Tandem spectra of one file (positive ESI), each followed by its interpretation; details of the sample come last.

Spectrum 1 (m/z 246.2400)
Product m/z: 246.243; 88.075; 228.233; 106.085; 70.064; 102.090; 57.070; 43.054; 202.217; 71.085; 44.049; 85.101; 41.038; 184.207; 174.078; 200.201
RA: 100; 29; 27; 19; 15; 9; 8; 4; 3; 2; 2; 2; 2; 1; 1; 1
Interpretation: Composition C14H32NO2+; not identified further. Retention 69 s.

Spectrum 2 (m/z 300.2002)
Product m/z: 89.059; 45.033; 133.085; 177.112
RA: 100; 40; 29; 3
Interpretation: Hexaethylene glycol, OCCOCCOCCOCCOCCOCCO; C12H26O7, [M+NH4]+. No standard was run. Retention 69 s.
Ranked candidates for C12H26O7 [M+NH4]+: Hexaethylene glycol, OCCOCCOCCOCCOCCOCCO (0.91); other (0.09)

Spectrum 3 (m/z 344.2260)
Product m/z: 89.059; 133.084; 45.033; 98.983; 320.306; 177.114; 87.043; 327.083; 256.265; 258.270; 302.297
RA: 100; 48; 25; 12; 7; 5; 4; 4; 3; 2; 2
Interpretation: heptaethylene glycol, OCCOCCOCCOCCOCCOCCOCCO; C14H30O8, [M+NH4]+. No standard was run. Retention 70 s.
Ranked candidates for C14H30O8 [M+NH4]+: heptaethylene glycol, OCCOCCOCCOCCOCCOCCOCCO (0.93); other (0.07)

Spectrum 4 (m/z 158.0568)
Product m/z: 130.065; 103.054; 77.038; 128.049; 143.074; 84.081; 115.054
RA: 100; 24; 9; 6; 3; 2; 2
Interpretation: Composition C10H8NO+; not identified further. Retention 70 s.

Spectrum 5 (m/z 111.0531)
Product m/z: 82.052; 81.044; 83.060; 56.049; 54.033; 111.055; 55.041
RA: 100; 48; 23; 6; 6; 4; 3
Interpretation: Likely formula C5H6N2O ([M+H]+, ion C5H7N2O+). Class: Azoles. Retention 71 s.
Ranked candidates for C5H6N2O [M+H]+: Imidazole-4-acetaldehyde, O=CCc1c[nH]cn1 (0.49); other (0.51)

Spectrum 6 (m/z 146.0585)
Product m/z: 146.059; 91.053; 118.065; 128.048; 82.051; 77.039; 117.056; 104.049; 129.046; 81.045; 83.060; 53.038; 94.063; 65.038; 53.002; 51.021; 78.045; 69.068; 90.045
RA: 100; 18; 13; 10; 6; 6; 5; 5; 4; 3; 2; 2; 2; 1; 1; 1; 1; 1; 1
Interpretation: Best ion formula, uncertain: C9H8NO+. Retention 71 s.

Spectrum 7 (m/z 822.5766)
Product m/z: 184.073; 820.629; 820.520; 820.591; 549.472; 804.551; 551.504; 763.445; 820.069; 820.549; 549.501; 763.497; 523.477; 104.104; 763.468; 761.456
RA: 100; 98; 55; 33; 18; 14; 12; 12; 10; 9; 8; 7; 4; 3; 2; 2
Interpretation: Unassigned. Retention 74 s.

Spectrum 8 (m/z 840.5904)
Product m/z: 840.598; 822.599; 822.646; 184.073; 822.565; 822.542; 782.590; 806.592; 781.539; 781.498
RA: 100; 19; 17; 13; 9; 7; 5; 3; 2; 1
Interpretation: No confident match or formula. Retention 74 s.

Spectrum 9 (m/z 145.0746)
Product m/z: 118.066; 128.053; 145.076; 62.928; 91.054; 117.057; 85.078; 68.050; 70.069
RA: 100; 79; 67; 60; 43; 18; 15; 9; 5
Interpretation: Likely formula C9H8N2 ([M+H]+, ion C9H9N2+). Retention 75 s.
Ranked candidates for C9H8N2 [M+H]+: 6-aminoquinoline, Nc1ccc2ncccc2c1 (0.30); 8-Aminoquinoline, Nc1cccc2cccnc12 (0.12); 5-aminoisoquinoline, Nc1cccc2cnccc12 (0.11); 3-Aminoquinoline, Nc1cnc2ccccc2c1 (0.05); quinolin-5-amine, Nc1cccc2ncccc12 (0.04); other (0.38)

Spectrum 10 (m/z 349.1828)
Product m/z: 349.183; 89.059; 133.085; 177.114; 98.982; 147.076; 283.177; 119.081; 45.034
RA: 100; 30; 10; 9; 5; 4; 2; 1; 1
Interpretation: heptaethylene glycol, OCCOCCOCCOCCOCCOCCOCCO; C14H30O8, [M+Na]+. No standard was run. Class: Organooxygen compounds. Another ion of the same compound would help confirm this. Retention 76 s.

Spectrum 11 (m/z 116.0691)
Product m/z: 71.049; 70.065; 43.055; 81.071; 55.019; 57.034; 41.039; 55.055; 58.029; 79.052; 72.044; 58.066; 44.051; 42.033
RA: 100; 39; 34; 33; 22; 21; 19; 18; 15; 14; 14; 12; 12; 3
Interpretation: Composition C5H10NO2+; not identified further. May be an in-source fragment. Retention 77 s.

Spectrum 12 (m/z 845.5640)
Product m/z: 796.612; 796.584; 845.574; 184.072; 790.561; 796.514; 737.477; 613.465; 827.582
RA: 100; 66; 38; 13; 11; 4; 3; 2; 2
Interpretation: Unassigned. Retention 78 s.

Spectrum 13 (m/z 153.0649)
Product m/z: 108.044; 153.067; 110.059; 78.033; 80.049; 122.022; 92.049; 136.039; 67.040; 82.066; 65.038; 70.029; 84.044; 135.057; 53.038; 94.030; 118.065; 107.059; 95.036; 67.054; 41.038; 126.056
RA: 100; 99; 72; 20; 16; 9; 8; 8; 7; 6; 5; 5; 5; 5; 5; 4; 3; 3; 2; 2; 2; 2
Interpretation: Main product ions: 110.059 C6H8NO+, 108.044 C6H6NO+. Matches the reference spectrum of N1-Methyl-2-pyridone-5-carboxamide. Formula C7H8N2O2, ion [M+H]+, structure Cn1cc(C(=N)O)ccc1=O. Retention 79 s.

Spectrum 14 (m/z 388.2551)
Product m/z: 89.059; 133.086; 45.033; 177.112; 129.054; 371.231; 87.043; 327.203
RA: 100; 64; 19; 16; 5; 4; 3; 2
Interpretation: Assigned ions: 133.086 C6H13O3+, 89.059 C4H9O2+, 45.033 C2H5O+. Octaethylene glycol, OCCOCCOCCOCCOCCOCCOCCOCCO; C16H34O9, [M+NH4]+. No standard was run. Class: Organooxygen compounds. Retention 79 s.
Ranked candidates for C16H34O9 [M+NH4]+: Octaethylene glycol, OCCOCCOCCOCCOCCOCCOCCOCCO (0.91); other (0.09)

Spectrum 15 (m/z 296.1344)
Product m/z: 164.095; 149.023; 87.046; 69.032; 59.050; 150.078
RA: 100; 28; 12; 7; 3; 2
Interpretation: Unknown. Retention 81 s.

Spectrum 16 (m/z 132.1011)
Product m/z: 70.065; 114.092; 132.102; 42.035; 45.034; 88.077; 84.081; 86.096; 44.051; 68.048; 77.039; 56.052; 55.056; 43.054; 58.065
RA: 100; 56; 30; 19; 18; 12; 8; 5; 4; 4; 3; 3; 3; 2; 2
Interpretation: Fragment formulas: 114.092 C6H12NO+, 70.065 C4H8N+, 45.034 C2H5O+, 42.035 C2H4N+. C6H13NO2, [M+H]+: 4-(2-Hydroxyethyl)morpholine or an isomer (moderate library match). OCCN1CCOCC1. Retention 81 s.

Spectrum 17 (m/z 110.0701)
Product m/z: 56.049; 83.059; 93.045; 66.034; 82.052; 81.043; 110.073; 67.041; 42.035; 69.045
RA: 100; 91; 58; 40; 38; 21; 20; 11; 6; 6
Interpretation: Main product ions: 83.059 C4H7N2+, 56.049 C3H6N+. Likely formula C5H7N3 ([M+H]+, ion C5H8N3+). Retention 84 s.
Ranked candidates for C5H7N3 [M+H]+: 2-(1H-imidazol-5-yl)ethenamine, NC=Cc1cnc[nH]1 (0.06); 3,4-diaminopyridine, N=c1cc[nH]cc1N (0.04); other (0.90)

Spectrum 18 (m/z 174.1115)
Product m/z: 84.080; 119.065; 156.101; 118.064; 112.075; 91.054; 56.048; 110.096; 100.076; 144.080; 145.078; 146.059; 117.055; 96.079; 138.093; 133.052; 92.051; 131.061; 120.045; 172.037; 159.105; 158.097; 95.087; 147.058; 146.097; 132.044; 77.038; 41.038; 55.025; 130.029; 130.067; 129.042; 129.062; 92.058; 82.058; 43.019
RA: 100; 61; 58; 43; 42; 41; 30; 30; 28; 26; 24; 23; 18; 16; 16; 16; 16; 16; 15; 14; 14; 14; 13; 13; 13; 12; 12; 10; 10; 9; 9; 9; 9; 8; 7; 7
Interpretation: Likely formula C8H15NO3 ([M+H]+, ion C8H16NO3+). Retention 84 s.
Ranked candidates for C8H15NO3 [M+H]+: swainsonine, OC1CN2CCCC(O)C2C1O (0.26); other (0.74)

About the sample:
Preparation in this study: UPLC-QTOF-MS of vinegar, positive mode.
Study design: Metabolites in vinegar were profiled by UPLC-QTOF-MS.
Method: positive mode UPLC-QTOF
Run type: pooled QC
Project: Analysis of metabolites in vinegar using UPLC-Qtof-MS
